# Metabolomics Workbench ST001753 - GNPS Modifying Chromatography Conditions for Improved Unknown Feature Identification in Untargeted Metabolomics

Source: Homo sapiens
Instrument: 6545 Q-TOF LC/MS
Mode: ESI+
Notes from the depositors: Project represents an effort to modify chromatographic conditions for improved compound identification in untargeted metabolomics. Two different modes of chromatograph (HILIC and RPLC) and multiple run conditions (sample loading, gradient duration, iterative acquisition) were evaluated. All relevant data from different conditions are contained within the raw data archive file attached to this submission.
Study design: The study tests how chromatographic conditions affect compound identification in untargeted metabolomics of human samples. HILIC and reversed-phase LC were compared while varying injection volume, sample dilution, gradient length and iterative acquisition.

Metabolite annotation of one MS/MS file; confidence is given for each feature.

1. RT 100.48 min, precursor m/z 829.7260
peaks = [(243.210, 21, "C18H27+"), (261.222, 85, "C18H29O+"), (313.272, 13), (369.352, 18, "C27H45+"), (551.501, 73, "C35H67O4+"), (552.504, 15), (573.485, 100, "C37H65O4+"), (574.489, 17), (811.718, 18, "C53H95O5+ loss of H2O"), (829.731, 18, "precursor")]
ID: Ion C53H97O6+, likely [M+H]+ of C53H96O6; structure open. Confidence 0.97.

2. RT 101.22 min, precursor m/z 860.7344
peaks = [(277.215, 56, "C18H29O2+"), (549.486, 81, "C35H65O4+"), (550.485, 15), (561.450, 55, "C35H61O5+"), (575.501, 13, "C37H67O4+"), (587.466, 90, "C37H63O5+"), (589.483, 58, "C37H65O5+"), (615.495, 100, "C39H67O5+"), (616.497, 19), (843.707, 50, "C53H95O7+ loss of NH3")]
ID: Composition C53H98NO7+; not identified further. Confidence 0.99.

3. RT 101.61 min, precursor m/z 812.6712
peaks = [(86.059, 11, "C4H8NO+"), (161.132, 12, "C12H17+"), (184.073, 100, "C9H12O4+•"), (261.222, 11, "C18H29O+"), (515.410, 20, "C33H55O4+"), (517.421, 32), (519.440, 53, "C33H59O4+"), (595.472, 19, "C39H63O4+"), (601.514, 16), (629.542, 10)]
ID: Level 4: C51H90NO6+.

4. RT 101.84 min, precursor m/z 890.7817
peaks = [(46.066, 28), (243.210, 14, "C18H27+"), (261.220, 51, "C18H29O+"), (573.486, 42, "C37H65O4+"), (577.518, 65, "C37H69O4+"), (578.519, 12), (599.502, 65), (837.730, 18, "C55H97O5+ loss of 2 H2O + NH3"), (855.742, 100, "C55H99O6+ loss of H2O + NH3"), (856.748, 16)]
ID: Composition C55H104NO7+; not identified further. Confidence 0.98.

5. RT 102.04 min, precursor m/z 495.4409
peaks = [(57.070, 51, "C4H9+"), (71.086, 41, "C5H11+"), (81.070, 20, "C6H9+"), (83.086, 12, "C6H11+"), (85.101, 22, "C6H13+"), (95.086, 39, "C7H11+"), (97.100, 15, "C7H13+"), (104.108, 14), (183.173, 22, "C12H23O+"), (495.439, 100, "precursor")]
ID: Ion C31H59O4+, likely [M+H-H2O]+ of C31H60O5; structure open. Confidence 0.91.

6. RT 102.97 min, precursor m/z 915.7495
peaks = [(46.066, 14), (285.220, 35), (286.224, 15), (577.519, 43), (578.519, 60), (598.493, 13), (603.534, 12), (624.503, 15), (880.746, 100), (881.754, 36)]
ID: Not annotated.

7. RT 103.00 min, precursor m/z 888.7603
peaks = [(283.020, 21), (589.482, 78, "C37H65O5+"), (590.487, 16), (591.496, 100, "C37H67O5+"), (592.500, 20), (601.516, 81, "C39H69O4+"), (602.524, 16, "C39H70O4+•"), (617.514, 15, "C39H69O5+"), (629.551, 13, "C41H73O4+"), (888.760, 25, "precursor")]
ID: Composition C55H102NO7+; not identified further. Class: Glycerolipids. Confidence 0.94.

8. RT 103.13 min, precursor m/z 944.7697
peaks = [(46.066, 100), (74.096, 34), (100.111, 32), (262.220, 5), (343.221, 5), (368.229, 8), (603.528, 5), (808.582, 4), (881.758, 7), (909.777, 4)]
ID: Composition C61H102NO6+; not identified further. Confidence 0.93.

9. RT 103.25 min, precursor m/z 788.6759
peaks = [(184.072, 43, "C9H12O4+•"), (489.393, 89, "C31H53O4+"), (491.409, 92, "C31H55O4+"), (493.425, 53, "C31H57O4+"), (515.411, 34), (547.476, 32), (573.484, 18, "C37H65O4+"), (599.498, 36), (601.516, 100, "C39H69O4+ loss of C10H21NO2"), (771.653, 24)]
ID: Precursor ion composition C49H90NO6+; no structure assigned.

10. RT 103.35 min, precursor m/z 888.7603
peaks = [(67.054, 10, "C5H7+"), (283.019, 13), (589.480, 100, "C37H65O5+"), (590.481, 16), (591.495, 68, "C37H67O5+"), (601.519, 54, "C39H69O4+"), (617.513, 13, "C39H69O5+"), (628.534, 17), (629.549, 13, "C41H73O4+"), (888.759, 24, "precursor")]
ID: Composition C55H102NO7+; not identified further. Confidence 0.94.

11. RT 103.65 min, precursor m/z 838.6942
peaks = [(184.072, 22, "C9H12O4+•"), (257.208, 28), (285.217, 21), (517.426, 25), (519.441, 100, "C33H59O4+"), (523.472, 24, "C33H63O4+"), (543.439, 21, "C35H59O4+"), (565.480, 42, "C35H65O5+"), (621.497, 22, "C37H67NO6+•"), (821.656, 28)]
ID: Precursor ion composition C53H92NO6+; no structure assigned.

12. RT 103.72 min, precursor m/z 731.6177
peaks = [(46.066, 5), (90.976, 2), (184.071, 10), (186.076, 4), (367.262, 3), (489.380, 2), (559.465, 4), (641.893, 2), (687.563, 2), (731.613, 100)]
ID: Unknown.
